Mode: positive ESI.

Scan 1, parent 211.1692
- 69.0705	92 C5H9+ loss of C8H14O2
- 71.0498	329 C4H7O+ loss of C9H16O
- 81.0702	61 C6H9+ loss of C7H14O2
- 85.0654	61 C5H9O+ loss of C8H14O
- 93.0704	58 C7H9+ loss of C6H14O2
- 95.0861	152 C7H11+ loss of C6H12O2
- 97.0651	59 C6H9O+ loss of C7H14O
- 99.0445	999 C5H7O2+ loss of C8H16
- 107.0861	95 C8H11+ loss of C5H12O2
- 109.1016	92 C8H13+ loss of C5H10O2
- 113.0965	157 C7H13O+ loss of C6H10O
- 115.0752	74 C6H11O2+ loss of C7H12
- 123.1170	56 C9H15+ loss of C4H8O2
- 135.1169	339 C10H15+ loss of C3H8O2
- 141.1276	55 C9H17O+ loss of C4H6O
- 151.1484	84 C11H19+ loss of C2H4O2
- 175.1483	60 C13H19+ loss of 2 H2O
- 211.1689	183 precursor
Interpretation: The ion is C13H23O2+. Estimated probability 0.99. Elutes at 436 s.

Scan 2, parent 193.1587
- 57.0705	54 C4H9+ loss of C9H12O
- 69.0704	93 C5H9+ loss of C8H12O
- 81.0703	86 C6H9+ loss of C7H12O
- 83.0860	52 C6H11+ loss of C7H10O
- 93.0703	97 C7H9+ loss of C6H12O
- 95.0861	217 C7H11+ loss of C6H10O
- 105.0702	102 C8H9+ loss of C5H12O
- 107.0861	160 C8H11+ loss of C5H10O
- 109.0651	60 C7H9O+ loss of C6H12
- 109.1015	244 C8H13+ loss of C5H8O
- 119.0858	388 C9H11+ loss of C4H10O
- 123.0805	66 C8H11O+ loss of C5H10
- 133.1012	514 C10H13+ loss of C3H8O
- 135.1168	247 C10H15+ loss of C3H6O
- 137.0962	106 C9H13O+ loss of C4H8
- 147.1165	151 C11H15+ loss of C2H6O
- 175.1483	999 C13H19+ loss of H2O
- 193.1588	400 precursor
Interpretation: Level 3: related to the [M+H-2H2O]+ ion of 12-Hydroxy lauric acid, O=C(O)CCCCCCCCCCCO, with +C (+12.0000 Da). Ion formula C13H21O+. The formula is firmer than the structure. Elutes at 437 s.

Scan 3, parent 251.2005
- 55.0550	145 C4H7+ loss of C12H20O2
- 59.0498	114 C3H7O+ loss of C13H20O
- 67.0549	906 C5H7+ loss of C11H20O2
- 69.0706	134 C5H9+ loss of C11H18O2
- 71.0497	127 C4H7O+ loss of C12H20O
- 79.0549	150 C6H7+ loss of C10H20O2
- 81.0705	999 C6H9+ loss of C10H18O2
- 93.0702	230 C7H9+ loss of C9H18O2
- 95.0860	841 C7H11+ loss of C9H16O2
- 107.0857	194 C8H11+ loss of C8H16O2
- 109.1015	572 C8H13+ loss of C8H14O2
- 121.1013	304 C9H13+ loss of C7H14O2
- 123.1171	293 C9H15+ loss of C7H12O2
- 133.1011	134 C10H13+ loss of C6H14O2
- 135.1170	315 C10H15+ loss of C6H12O2
- 149.1325	133 C11H17+ loss of C5H10O2
- 218.0116	107
- 251.2008	253 precursor
Interpretation: The ion is C16H27O2+. Estimated probability 1.00. Elutes at 437 s.

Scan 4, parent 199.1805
- 55.0548	34
- 69.0705	39
- 72.0450	77 C3H6NO+ loss of C8H17N
- 74.0970	999 C4H12N+ loss of C7H11NO
- 83.0860	78 C6H11+ loss of C5H12N2O
- 100.0760	297 C5H10NO+ loss of C6H13N
- 117.1027	21
- 143.0857	37
- 156.0930	21
- 157.1011	114
- 171.1175	22
- 194.9432	53
- 199.1804	234 precursor
Interpretation: Likely formula C11H22N2O ([M+H]+, ion C11H23N2O+). Estimated probability 0.94. Elutes at 438 s.
Structure candidates for C11H22N2O [M+H]+, most likely first: 3-cyclohexyl-1,1-diethylurea, CCN(CC)C(=O)NC1CCCCC1: 20% | other: 80%

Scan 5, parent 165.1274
- 67.0547	156 C5H7+ loss of C6H10O
- 80.9453	87
- 81.0704	200 C6H9+ loss of C5H8O
- 82.9422	108
- 95.0496	943 C6H7O+ loss of C5H10
- 95.0858	203 C7H11+ loss of C4H6O
- 105.0701	116 C8H9+ loss of C3H8O
- 107.0858	185 C8H11+ loss of C3H6O
- 109.0651	285 C7H9O+ loss of C4H8
- 109.1012	110 C8H13+ loss of C3H4O
- 118.9629	116
- 119.0856	180 C9H11+ loss of C2H6O
- 121.1013	98 C9H13+ loss of C2H4O
- 123.0807	90 C8H11O+ loss of C3H6
- 137.0960	100 C9H13O+ loss of C2H4
- 141.9792	445
- 147.1167	198 C11H15+ loss of H2O
- 165.1273	999 precursor
Interpretation: The ion is C11H17O+. Estimated probability 1.00. Elutes at 438 s.

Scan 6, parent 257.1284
- 140.0682	105
- 157.1017	161 C12H13+ loss of C3H4N2O2
- 171.1173	85 C13H15+ loss of C2H2N2O2
- 184.1120	173 C13H14N+ loss of C2H3NO2
- 197.0841	117 C13H11NO+•
- 197.1326	134
- 199.1490	226
- 200.0939	234
- 201.1385	171 C13H17N2+ loss of C2O2
- 212.1067	308 C14H14NO+ loss of CH3NO
- 214.1077	193
- 218.9919	122
- 228.0889	567
- 229.0972	469 C13H13N2O2+ loss of C2H4
- 229.1336	999 C14H17N2O+ loss of CO
- 241.0975	147 C14H13N2O2+ loss of CH4
- 242.1049	698 C14H14N2O2+•
- 257.1284	972 precursor
Interpretation: The ion is C15H17N2O2+. Possibly formed in the source. Estimated probability 1.00. Elutes at 440 s.

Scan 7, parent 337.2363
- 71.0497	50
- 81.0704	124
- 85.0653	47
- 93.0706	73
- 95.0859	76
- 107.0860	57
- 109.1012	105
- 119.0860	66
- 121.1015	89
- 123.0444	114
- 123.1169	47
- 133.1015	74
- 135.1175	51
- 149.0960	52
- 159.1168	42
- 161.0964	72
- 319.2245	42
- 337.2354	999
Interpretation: Unassigned. Elutes at 440 s.

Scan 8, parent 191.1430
- 69.0704	103 C5H9+ loss of C8H10O
- 81.0704	113 C6H9+ loss of C7H10O
- 93.0703	103 C7H9+ loss of C6H10O
- 95.0860	148 C7H11+ loss of C6H8O
- 105.0701	135 C8H9+ loss of C5H10O
- 107.0859	223 C8H11+ loss of C5H8O
- 109.0651	249 C7H9O+ loss of C6H10
- 109.1014	651 C8H13+ loss of C5H6O
- 121.1013	141 C9H13+ loss of C4H6O
- 131.0855	327 C10H11+ loss of C3H8O
- 133.1013	215 C10H13+ loss of C3H6O
- 135.0804	745 C9H11O+ loss of C4H8
- 145.1013	123 C11H13+ loss of C2H6O
- 147.1169	102 C11H15+ loss of C2H4O
- 149.0963	152 C10H13O+ loss of C3H6
- 158.1091	98 C12H14+•
- 173.1323	422 C13H17+ loss of H2O
- 191.1430	999 precursor
Interpretation: The ion is C13H19O+. Estimated probability 1.00. Elutes at 442 s.
Structure candidates for C13H18O [M+H]+, most likely first: 4-(2,6,6-trimethylcyclohex-2-en-1-ylidene)but-3-en-2-one, CC(=O)C=C=C1C(C)=CCCC1(C)C: 11% | 4-(6,6-dimethyl-2-bicyclo[3.1.1]hept-2-enyl)but-3-en-2-one, CC(=O)C=CC1=CCC2CC1C2(C)C: 8% | other: 81%

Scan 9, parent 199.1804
- 55.0550	30
- 69.0706	36
- 72.0450	65 C3H6NO+ loss of C8H17N
- 74.0970	999 C4H12N+ loss of C7H11NO
- 83.0858	79 C6H11+ loss of C5H12N2O
- 100.0760	276 C5H10NO+ loss of C6H13N
- 105.0701	23
- 117.1022	30
- 143.0857	32
- 157.1009	83
- 171.1170	30
- 194.9439	59
- 199.1804	229 precursor
Interpretation: Likely formula C11H22N2O ([M+H]+, ion C11H23N2O+). Estimated probability 0.95. Elutes at 444 s.
Structure candidates for C11H22N2O [M+H]+, most likely first: 3-cyclohexyl-1,1-diethylurea, CCN(CC)C(=O)NC1CCCCC1: 20% | other: 80%

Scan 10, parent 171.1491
- 55.0550	79 C4H7+ loss of C5H12N2O
- 72.0450	861 C3H6NO+ loss of C6H13N
- 83.0860	249 C6H11+ loss of C3H8N2O
- 89.0714	999 C3H9N2O+ loss of C6H10
- 143.0848	32
- 148.9771	33
- 156.0933	53
- 171.1493	891 precursor
Interpretation: Likely formula C9H18N2O ([M+H]+, ion C9H19N2O+). Estimated probability 0.90. Elutes at 446 s.
Structure candidates for C9H18N2O [M+H]+, most likely first: 3-Cyclohexyl-1,1-dimethylurea, CN(C)C(=O)NC1CCCCC1: 28% | other: 72%

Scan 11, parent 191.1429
- 69.0705	147 C5H9+ loss of C8H10O
- 93.0702	158 C7H9+ loss of C6H10O
- 95.0861	163 C7H11+ loss of C6H8O
- 105.0701	177 C8H9+ loss of C5H10O
- 107.0857	223 C8H11+ loss of C5H8O
- 109.1016	392 C8H13+ loss of C5H6O
- 121.0650	130 C8H9O+ loss of C5H10
- 121.1014	177 C9H13+ loss of C4H6O
- 131.0857	240 C10H11+ loss of C3H8O
- 133.1012	260 C10H13+ loss of C3H6O
- 135.0806	566 C9H11O+ loss of C4H8
- 145.1017	232 C11H13+ loss of C2H6O
- 147.1167	137 C11H15+ loss of C2H4O
- 149.0961	127 C10H13O+ loss of C3H6
- 149.1320	126 C11H17+ loss of C2H2O
- 167.9767	130
- 173.1326	341 C13H17+ loss of H2O
- 191.1431	999 precursor
Interpretation: The ion is C13H19O+. Estimated probability 1.00. Elutes at 447 s.

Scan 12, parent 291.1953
- 81.0703	138 C6H9+
- 95.0495	119 C6H7O+ loss of C12H20O2
- 95.0856	183 C7H11+ loss of C11H16O3
- 99.0445	516 C5H7O2+ loss of C13H20O
- 107.0857	135 C8H11+ loss of C10H16O3
- 109.0650	291 C7H9O+ loss of C11H18O2
- 109.1013	223 C8H13+ loss of C10H14O3
- 111.0805	129 C7H11O+ loss of C11H16O2
- 121.1009	225 C9H13+ loss of C9H14O3
- 137.0964	242 C9H13O+ loss of C9H14O2
- 163.1117	130 C11H15O+ loss of C7H12O2
- 173.1322	124 C13H17+ loss of C5H10O3
- 177.0912	132 C11H13O2+ loss of C7H14O
- 191.1432	125 C13H19O+ loss of C5H8O2
- 215.1430	157 C15H19O+ loss of C3H8O2
- 233.1535	999 C15H21O2+ loss of C3H6O
- 273.1841	158
- 291.1945	184 precursor
Interpretation: The ion is C18H27O3+. Estimated probability 1.00. Elutes at 447 s.

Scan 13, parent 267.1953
- 57.0706	843 C4H9+
- 67.0549	309 C5H7+
- 69.0704	143 C5H9+ loss of C11H18O3
- 71.0495	124 C4H7O+ loss of C12H20O2
- 81.0704	750 C6H9+ loss of C10H18O3
- 83.0494	145 C5H7O+ loss of C11H20O2
- 85.0653	999 C5H9O+ loss of C11H18O2
- 95.0858	168 C7H11+ loss of C9H16O3
- 97.0650	195 C6H9O+ loss of C10H18O2
- 109.0647	116 C7H9O+ loss of C9H18O2
- 109.1008	129 C8H13+ loss of C8H14O3
- 123.1169	682 C9H15+ loss of C7H12O3
- 137.0960	228 C9H13O+ loss of C7H14O2
- 147.1166	126 C11H15+ loss of C5H12O3
- 149.0955	132 C10H13O+ loss of C6H14O2
- 151.1115	150 C10H15O+ loss of C6H12O2
- 165.1272	119 C11H17O+ loss of C5H10O2
- 218.0009	211
Interpretation: The ion is C16H27O3+. Estimated probability 1.00. Elutes at 448 s.

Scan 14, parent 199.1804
- 55.0549	29
- 69.0704	40
- 72.0449	68 C3H6NO+ loss of C8H17N
- 74.0970	999 C4H12N+ loss of C7H11NO
- 83.0859	77 C6H11+ loss of C5H12N2O
- 100.0761	260 C5H10NO+ loss of C6H13N
- 117.1021	23
- 142.0774	20
- 143.0858	35
- 157.1012	62
- 171.1165	26
- 194.9434	44
- 199.1805	260 precursor
Interpretation: Likely formula C11H22N2O ([M+H]+, ion C11H23N2O+). Estimated probability 0.95. Elutes at 451 s.
Structure candidates for C11H22N2O [M+H]+, most likely first: 3-cyclohexyl-1,1-diethylurea, CCN(CC)C(=O)NC1CCCCC1: 20% | other: 80%

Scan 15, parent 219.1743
- 81.0705	78 C6H9+ loss of C9H14O
- 93.0704	58 C7H9+ loss of C8H14O
- 105.0705	87 C8H9+ loss of C7H14O
- 107.0857	67 C8H11+ loss of C7H12O
- 109.0653	66 C7H9O+ loss of C8H14
- 109.1020	55 C8H13+ loss of C7H10O
- 119.0857	103 C9H11+ loss of C6H12O
- 121.1013	111 C9H13+ loss of C6H10O
- 133.1007	57 C10H13+ loss of C5H10O
- 135.1170	69 C10H15+ loss of C5H8O
- 145.1018	84 C11H13+ loss of C4H10O
- 149.0961	53 C10H13O+ loss of C5H10
- 159.1168	96 C12H15+ loss of C3H8O
- 161.0963	89 C11H13O+ loss of C4H10
- 161.1328	53 C12H17+ loss of C3H6O
- 201.1637	74 C15H21+ loss of H2O
- 203.1430	146 C14H19O+ loss of CH4
- 219.1743	999 precursor
Interpretation: The ion is C15H23O+. Estimated probability 1.00. Elutes at 452 s.

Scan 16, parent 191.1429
- 69.0705	140 C5H9+ loss of C8H10O
- 81.0704	95 C6H9+ loss of C7H10O
- 93.0702	128 C7H9+ loss of C6H10O
- 105.0702	88 C8H9+ loss of C5H10O
- 107.0856	245 C8H11+ loss of C5H8O
- 109.1018	93 C8H13+ loss of C5H6O
- 119.0853	82 C9H11+ loss of C4H8O
- 121.0650	122 C8H9O+ loss of C5H10
- 121.1015	132 C9H13+ loss of C4H6O
- 131.0853	89 C10H11+ loss of C3H8O
- 133.1012	177 C10H13+ loss of C3H6O
- 135.0805	406 C9H11O+ loss of C4H8
- 135.1168	108 C10H15+ loss of C3H4O
- 139.9823	80
- 147.1167	116 C11H15+ loss of C2H4O
- 149.1323	120 C11H17+ loss of C2H2O
- 173.1321	184 C13H17+ loss of H2O
- 191.1430	999 precursor
Interpretation: The ion is C13H19O+. Estimated probability 1.00. Elutes at 453 s.

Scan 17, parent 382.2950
- 57.0705	106 C4H9+
- 74.0970	999 C4H12N+
- 141.9313	53
- 178.1088	53 C7H16NO4+
Interpretation: The ion is C22H40NO4+. Estimated probability 0.95. Elutes at 456 s.

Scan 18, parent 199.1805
- 55.0548	37
- 69.0705	27
- 72.0450	61 C3H6NO+ loss of C8H17N
- 74.0970	999 C4H12N+ loss of C7H11NO
- 83.0861	65 C6H11+ loss of C5H12N2O
- 100.0760	279 C5H10NO+ loss of C6H13N
- 143.0854	37
- 157.1012	52
- 194.9436	36
- 199.1804	252 precursor
Interpretation: Likely formula C11H22N2O ([M+H]+, ion C11H23N2O+). Estimated probability 0.96. Elutes at 457 s.
Structure candidates for C11H22N2O [M+H]+, most likely first: 3-cyclohexyl-1,1-diethylurea, CCN(CC)C(=O)NC1CCCCC1: 20% | other: 80%

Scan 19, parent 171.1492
- 55.0549	90 C4H7+ loss of C5H12N2O
- 72.0450	892 C3H6NO+ loss of C6H13N
- 83.0860	257 C6H11+ loss of C3H8N2O
- 89.0714	999 C3H9N2O+ loss of C6H10
- 143.0854	46
- 148.9768	36
- 156.0932	89
- 171.1492	907 precursor
Interpretation: Likely formula C9H18N2O ([M+H]+, ion C9H19N2O+). Estimated probability 0.90. Elutes at 458 s.
Structure candidates for C9H18N2O [M+H]+, most likely first: 3-Cyclohexyl-1,1-dimethylurea, CN(C)C(=O)NC1CCCCC1: 28% | other: 72%

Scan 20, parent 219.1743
- 79.0548	54 C6H7+ loss of C9H16O
- 81.0704	62 C6H9+ loss of C9H14O
- 95.0860	73 C7H11+ loss of C8H12O
- 105.0704	50 C8H9+ loss of C7H14O
- 107.0858	109 C8H11+ loss of C7H12O
- 119.0857	102 C9H11+ loss of C6H12O
- 131.0861	72 C10H11+ loss of C5H12O
- 133.1013	71 C10H13+ loss of C5H10O
- 135.1171	46 C10H15+ loss of C5H8O
- 145.1013	97 C11H13+ loss of C4H10O
- 159.1165	103 C12H15+ loss of C3H8O
- 161.1332	52 C12H17+ loss of C3H6O
- 172.9926	50
- 175.1486	57 C13H19+ loss of C2H4O
- 196.0080	47
- 201.1643	66 C15H21+ loss of H2O
- 203.1426	187 C14H19O+ loss of CH4
- 219.1744	999 precursor
Interpretation: The ion is C15H23O+. Estimated probability 1.00. Elutes at 458 s.

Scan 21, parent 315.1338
- 81.0705	26
- 95.0863	27
- 109.1013	20
- 187.1122	35
- 199.1231	28
- 213.1028	21
- 214.1103	56
- 227.1179	999 C14H15N2O+ loss of C3H4O3
- 241.1327	61
- 253.1339	63 C16H17N2O+ loss of CH2O3
- 255.0827	24
- 255.1129	481 C15H15N2O2+ loss of C2H4O2
- 269.1285	459 C16H17N2O2+ loss of CH2O2
- 269.1613	27
- 272.1149	21
- 287.1391	561 C16H19N2O3+ loss of CO
- 297.1234	147 C17H17N2O3+ loss of H2O
- 315.1337	180 precursor
Interpretation: Likely formula C17H18N2O4 ([M+H]+, ion C17H19N2O4+). Estimated probability 0.80. Elutes at 459 s.
Structure candidates for C17H18N2O4 [M+H]+, most likely first: C=CC1=C(C)C(=O)NC1=Cc1[nH]c(C=O)c(CCC(=O)O)c1C: 24% | C=CC1=C(C)C(=Cc2[nH]c(C=O)c(CCC(=O)O)c2C)NC1=O: 6% | other: 70%

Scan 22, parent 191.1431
- 93.0700	135 C7H9+ loss of C6H10O
- 95.0493	103 C6H7O+ loss of C7H12
- 95.0858	135 C7H11+ loss of C6H8O
- 105.0702	130 C8H9+ loss of C5H10O
- 107.0856	165 C8H11+ loss of C5H8O
- 109.0651	257 C7H9O+ loss of C6H10
- 109.1015	564 C8H13+ loss of C5H6O
- 121.1010	223 C9H13+ loss of C4H6O
- 131.0856	294 C10H11+ loss of C3H8O
- 133.1012	209 C10H13+ loss of C3H6O
- 135.0804	749 C9H11O+ loss of C4H8
- 135.1166	106 C10H15+ loss of C3H4O
- 145.1011	136 C11H13+ loss of C2H6O
- 147.1168	137 C11H15+ loss of C2H4O
- 149.0958	96 C10H13O+ loss of C3H6
- 149.1323	142 C11H17+ loss of C2H2O
- 173.1328	499 C13H17+ loss of H2O
- 191.1430	999 precursor
Interpretation: The ion is C13H19O+. Estimated probability 1.00. Elutes at 460 s.
Structure candidates for C13H18O [M+H]+, most likely first: 4-(2,6,6-trimethylcyclohex-2-en-1-ylidene)but-3-en-2-one, CC(=O)C=C=C1C(C)=CCCC1(C)C: 21% | 4-(6,6-dimethyl-2-bicyclo[3.1.1]hept-2-enyl)but-3-en-2-one, CC(=O)C=CC1=CCC2CC1C2(C)C: 8% | other: 71%

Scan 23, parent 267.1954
- 67.0549	169 C5H7+
- 69.0706	218 C5H9+ loss of C11H18O3
- 71.0498	233 C4H7O+ loss of C12H20O2
- 81.0704	389 C6H9+ loss of C10H18O3
- 83.0497	999 C5H7O+ loss of C11H20O2
- 93.0704	235 C7H9+ loss of C9H18O3
- 95.0859	262 C7H11+ loss of C9H16O3
- 97.0652	255 C6H9O+ loss of C10H18O2
- 109.0650	227 C7H9O+ loss of C9H18O2
- 109.1015	159 C8H13+ loss of C8H14O3
- 121.1015	226 C9H13+ loss of C7H14O3
- 133.1011	316 C10H13+ loss of C6H14O3
- 137.0966	197 C9H13O+ loss of C7H14O2
- 147.1168	244 C11H15+ loss of C5H12O3
- 149.0964	178 C10H13O+ loss of C6H14O2
- 151.1121	183 C10H15O+ loss of C6H12O2
- 231.1744	156 C16H23O+ loss of 2 H2O
- 249.1848	170 C16H25O2+ loss of H2O
Interpretation: The ion is C16H27O3+. Estimated probability 1.00. Elutes at 461 s.

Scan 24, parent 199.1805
- 55.0549	39
- 69.0704	35
- 72.0451	69 C3H6NO+ loss of C8H17N
- 74.0970	999 C4H12N+ loss of C7H11NO
- 83.0861	67 C6H11+ loss of C5H12N2O
- 100.0761	326 C5H10NO+ loss of C6H13N
- 117.1027	26
- 143.0856	34
- 157.1012	43
- 194.9437	30
- 199.1806	244 precursor
Interpretation: The ion is C11H23N2O+. Likely class: Organic carbonic acids and derivatives. Estimated probability 1.00. Elutes at 463 s.

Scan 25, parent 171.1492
- 55.0550	101 C4H7+ loss of C5H12N2O
- 72.0450	887 C3H6NO+ loss of C6H13N
- 83.0861	243 C6H11+ loss of C3H8N2O
- 89.0714	999 C3H9N2O+ loss of C6H10
- 143.0855	27
- 148.9766	57
- 156.0933	40
- 171.1492	838 precursor
Interpretation: Likely formula C9H18N2O ([M+H]+, ion C9H19N2O+). Estimated probability 0.90. Elutes at 464 s.
Structure candidates for C9H18N2O [M+H]+, most likely first: 3-Cyclohexyl-1,1-dimethylurea, CN(C)C(=O)NC1CCCCC1: 28% | other: 72%

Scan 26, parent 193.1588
- 69.0705	139 C5H9+ loss of C8H12O
- 81.0705	149 C6H9+ loss of C7H12O
- 93.0703	150 C7H9+ loss of C6H12O
- 95.0496	999 C6H7O+ loss of C7H14
- 95.0860	209 C7H11+ loss of C6H10O
- 107.0860	198 C8H11+ loss of C5H10O
- 109.0652	309 C7H9O+ loss of C6H12
- 109.1014	151 C8H13+ loss of C5H8O
- 119.0858	231 C9H11+ loss of C4H10O
- 121.1013	127 C9H13+ loss of C4H8O
- 123.0805	228 C8H11O+ loss of C5H10
- 133.1013	286 C10H13+ loss of C3H8O
- 135.1170	450 C10H15+ loss of C3H6O
- 137.0963	324 C9H13O+ loss of C4H8
- 147.1168	114 C11H15+ loss of C2H6O
- 149.1328	195 C11H17+ loss of C2H4O
- 175.1483	547 C13H19+ loss of H2O
- 193.1588	939 precursor
Interpretation: The ion is C13H21O+. Estimated probability 1.00. Elutes at 466 s.

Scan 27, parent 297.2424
- 67.0547	230 C5H7+
- 69.0704	238 C5H9+
- 71.0496	334 C4H7O+
- 81.0704	674 C6H9+
- 83.0859	184 C6H11+
- 85.0653	178 C5H9O+
- 95.0861	446 C7H11+
- 107.0856	289 C8H11+ loss of C10H22O3
- 109.1014	999 C8H13+ loss of C10H20O3
- 121.1013	235 C9H13+ loss of C9H20O3
- 123.1171	330 C9H15+ loss of C9H18O3
- 125.0962	189 C8H13O+ loss of C10H20O2
- 127.1116	493 C8H15O+ loss of C10H18O2
- 135.1167	214 C10H15+ loss of C8H18O3
- 175.1486	291
- 193.1584	304 C13H21O+ loss of C5H12O2
- 279.2316	187
- 283.0300	331
Interpretation: The ion is C18H33O3+. Estimated probability 0.99. Elutes at 467 s.

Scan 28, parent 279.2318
- 67.0549	191 C5H7+
- 69.0341	308 C4H5O+
- 69.0705	252 C5H9+
- 71.0498	87 C4H7O+
- 81.0704	417 C6H9+ loss of C12H22O2
- 93.0703	200 C7H9+ loss of C11H22O2
- 95.0859	459 C7H11+ loss of C11H20O2
- 107.0859	170 C8H11+ loss of C10H20O2
- 109.1015	506 C8H13+ loss of C10H18O2
- 113.0965	179 C7H13O+ loss of C11H18O
- 119.0854	123 C9H11+ loss of C9H20O2
- 121.1014	197 C9H13+ loss of C9H18O2
- 123.1170	411 C9H15+ loss of C9H16O2
- 125.0963	999 C8H13O+ loss of C10H18O
- 133.1012	103 C10H13+ loss of C8H18O2
- 135.1171	105 C10H15+ loss of C8H16O2
- 147.1163	119 C11H15+ loss of C7H16O2
- 149.1330	86 C11H17+ loss of C7H14O2
Interpretation: The ion is C18H31O2+. Estimated probability 1.00. Co-elutes with scan 27, which gives this ion as a fragment: possibly formed in the source. Elutes at 467 s.

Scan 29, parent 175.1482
- 55.0550	38 C4H7+ loss of C9H12
- 69.0703	89 C5H9+ loss of C8H10
- 81.0701	139 C6H9+ loss of C7H10
- 85.9082	35
- 90.9290	32
- 93.0699	75 C7H9+ loss of C6H10
- 95.0858	120 C7H11+ loss of C6H8
- 105.0704	209 C8H9+ loss of C5H10
- 107.0860	51 C8H11+ loss of C5H8
- 117.0703	40 C9H9+ loss of C4H10
- 119.0858	609 C9H11+ loss of C4H8
- 131.0849	50
- 133.1013	753 C10H13+ loss of C3H6
- 147.1170	190 C11H15+ loss of C2H4
- 151.9382	39
- 157.1015	57
- 175.1479	999 precursor
Interpretation: The ion is C13H19+. Estimated probability 1.00. Elutes at 467 s.

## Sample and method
Source: Fischerella muscicola PCC 7414
MS platform: Q Exactive HF
Sample: setting: shaking flask culture; material: culture supernatant; extract: solid phase extraction
Project: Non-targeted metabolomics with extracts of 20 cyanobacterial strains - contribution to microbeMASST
Tags: Cyanobacteria, Non-targeted metabolomics
Accession: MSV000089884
